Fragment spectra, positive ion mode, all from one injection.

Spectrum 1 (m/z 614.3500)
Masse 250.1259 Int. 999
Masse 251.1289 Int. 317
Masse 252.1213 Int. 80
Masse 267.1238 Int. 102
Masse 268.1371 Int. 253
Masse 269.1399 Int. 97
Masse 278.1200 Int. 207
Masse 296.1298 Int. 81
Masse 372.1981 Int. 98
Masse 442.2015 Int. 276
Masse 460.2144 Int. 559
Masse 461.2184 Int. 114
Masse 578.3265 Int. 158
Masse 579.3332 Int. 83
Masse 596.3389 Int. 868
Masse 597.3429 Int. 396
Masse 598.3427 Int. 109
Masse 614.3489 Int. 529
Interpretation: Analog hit: Thuggacin A | CC=C(C)C=C(C)C(O)C(C)C(O)C(O)C1CC=CC=CC(O)CC(O)C(C)c2nc(cs2)C=C(CCCCCC)C(=O)O1 | [M+H]+ | delta -18.0106 | -H2O. Ion formula C35H52NO6S+. Reads as water lost: an anhydro form, or an in-source dehydration ion of the same compound. The link is tentative. RT 13.5 min.
Peak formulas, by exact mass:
250.1259 C14H20NOS+
252.1213 C13H18NO4+
267.1238 C14H19O5+
268.1371 C14H22NO2S+
278.1200 C15H20NO2S+
372.1981 C22H30NO2S+
442.2015 C25H32NO4S+
460.2144 C25H34NO5S+
578.3265 C35H48NO4S+ loss of 2 H2O
596.3389 C35H50NO5S+ loss of H2O
614.3489 C35H52NO6S+ precursor

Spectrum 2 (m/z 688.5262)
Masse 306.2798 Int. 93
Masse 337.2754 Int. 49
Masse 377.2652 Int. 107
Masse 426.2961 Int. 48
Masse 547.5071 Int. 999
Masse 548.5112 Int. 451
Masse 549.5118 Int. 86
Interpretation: Composition C38H75NO7P+; not identified further. Class: Glycerophospholipids. Estimated probability 0.99. RT 14.9 min.
Peak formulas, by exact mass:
306.2798 C20H36NO+
337.2754 C21H37O3+
426.2961 C20H45NO6P+
547.5071 C36H67O3+

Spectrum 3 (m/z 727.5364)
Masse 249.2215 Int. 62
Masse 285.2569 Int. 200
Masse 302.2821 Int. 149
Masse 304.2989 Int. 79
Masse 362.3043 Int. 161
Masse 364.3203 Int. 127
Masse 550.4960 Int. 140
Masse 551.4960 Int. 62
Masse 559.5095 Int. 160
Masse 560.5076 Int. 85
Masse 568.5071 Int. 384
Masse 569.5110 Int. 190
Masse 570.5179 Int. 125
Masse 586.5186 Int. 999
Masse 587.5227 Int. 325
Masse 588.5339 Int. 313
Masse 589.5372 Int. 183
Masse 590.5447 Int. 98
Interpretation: Likely formula C40H75N2O7P ([M+H]+, ion C40H76N2O7P+). Class: Organic phosphoric acids and derivatives. Estimated probability 0.94. RT 15.2 min.
Peak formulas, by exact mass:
249.2215 C17H29O+
285.2569 C21H33+
304.2989 C21H38N+
362.3043 C23H40NO2+
364.3203 C23H42NO2+
568.5071 C38H66NO2+
586.5186 C38H68NO3+
588.5339 C38H70NO3+

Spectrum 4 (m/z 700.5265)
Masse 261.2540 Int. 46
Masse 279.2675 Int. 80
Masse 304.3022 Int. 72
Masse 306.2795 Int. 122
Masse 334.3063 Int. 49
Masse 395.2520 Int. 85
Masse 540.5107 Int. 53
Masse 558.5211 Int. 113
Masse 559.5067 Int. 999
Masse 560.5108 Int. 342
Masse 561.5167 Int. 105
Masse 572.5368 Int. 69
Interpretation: Likely formula C39H74NO7P ([M+H]+, ion C39H75NO7P+). Class: Glycerophospholipids. Estimated probability 0.97. RT 17.0 min.
Peak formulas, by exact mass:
279.2675 C19H35O+
306.2795 C20H36NO+
559.5067 C37H67O3+

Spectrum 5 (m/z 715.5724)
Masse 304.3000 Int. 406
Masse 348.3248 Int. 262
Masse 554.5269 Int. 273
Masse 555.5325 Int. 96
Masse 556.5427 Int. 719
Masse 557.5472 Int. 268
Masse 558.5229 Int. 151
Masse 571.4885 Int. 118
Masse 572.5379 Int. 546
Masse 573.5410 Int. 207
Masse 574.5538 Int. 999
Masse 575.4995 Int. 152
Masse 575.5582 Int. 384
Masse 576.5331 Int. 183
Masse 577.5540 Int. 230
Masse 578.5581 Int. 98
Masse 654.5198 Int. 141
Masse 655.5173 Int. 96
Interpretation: Likely formula C40H79N2O6P ([M+H]+, ion C40H80N2O6P+). Class: Organic phosphoric acids and derivatives. Estimated probability 0.95. RT 18.9 min.
Peak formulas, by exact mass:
304.3000 C21H38N+
348.3248 C23H42NO+
554.5269 C38H68NO+
556.5427 C38H70NO+
558.5229 C37H68NO2+
572.5379 C38H70NO2+
574.5538 C38H72NO2+
576.5331 C37H70NO3+
654.5198 C38H73NO5P+ loss of C2H7NO
655.5173 C37H72N2O5P+ loss of C3H8O

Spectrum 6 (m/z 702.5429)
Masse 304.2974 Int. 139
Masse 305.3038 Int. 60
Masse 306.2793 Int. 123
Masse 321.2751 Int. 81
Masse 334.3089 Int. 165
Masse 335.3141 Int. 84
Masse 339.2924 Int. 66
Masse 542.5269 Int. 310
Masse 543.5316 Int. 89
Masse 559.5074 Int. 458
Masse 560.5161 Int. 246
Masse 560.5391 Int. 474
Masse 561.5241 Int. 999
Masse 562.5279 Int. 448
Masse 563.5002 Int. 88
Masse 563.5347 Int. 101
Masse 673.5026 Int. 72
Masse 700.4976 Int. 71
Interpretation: Likely formula C39H76NO7P ([M+H]+, ion C39H77NO7P+). Class: Glycerophospholipids. Estimated probability 0.95. RT 19.1 min.
Peak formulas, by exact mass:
306.2793 C20H36NO+
334.3089 C22H40NO+
542.5269 C37H68NO+
559.5074 C37H67O3+
560.5161 C33H71NO3P+
560.5391 C37H70NO2+
561.5241 C37H69O3+
563.5002 C36H67O4+

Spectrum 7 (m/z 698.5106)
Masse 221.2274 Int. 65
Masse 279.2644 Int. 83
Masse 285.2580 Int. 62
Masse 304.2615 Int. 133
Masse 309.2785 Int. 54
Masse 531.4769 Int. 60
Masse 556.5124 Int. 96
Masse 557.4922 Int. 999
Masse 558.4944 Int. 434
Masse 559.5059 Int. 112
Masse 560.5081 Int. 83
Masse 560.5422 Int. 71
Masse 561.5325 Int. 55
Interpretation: Likely formula C39H72NO7P ([M+H]+, ion C39H73NO7P+). Class: Glycerophospholipids. Estimated probability 0.94. RT 20.0 min.
Peak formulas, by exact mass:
221.2274 C16H29+
285.2580 C21H33+
304.2615 C20H34NO+
309.2785 C20H37O2+
531.4769 C35H63O3+
557.4922 C37H65O3+
559.5059 C37H67O3+
560.5422 C37H70NO2+

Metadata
Organism: Sorangium cellulosum
Acquired on: maXis 4G
Study design: Method development for SPL-MS2, a data acquisition approach for LC-MS2 of myxobacterial extracts, compared with standard auto-MS2. Two Sorangium cellulosum strains were grown in several media, and extracts pooled from three biological replicates were measured in technical triplicate, together with medium blanks.
Method: auto-MS2
Strain: So ceGT47
Medium: A medium
Extract: culture extract
Title: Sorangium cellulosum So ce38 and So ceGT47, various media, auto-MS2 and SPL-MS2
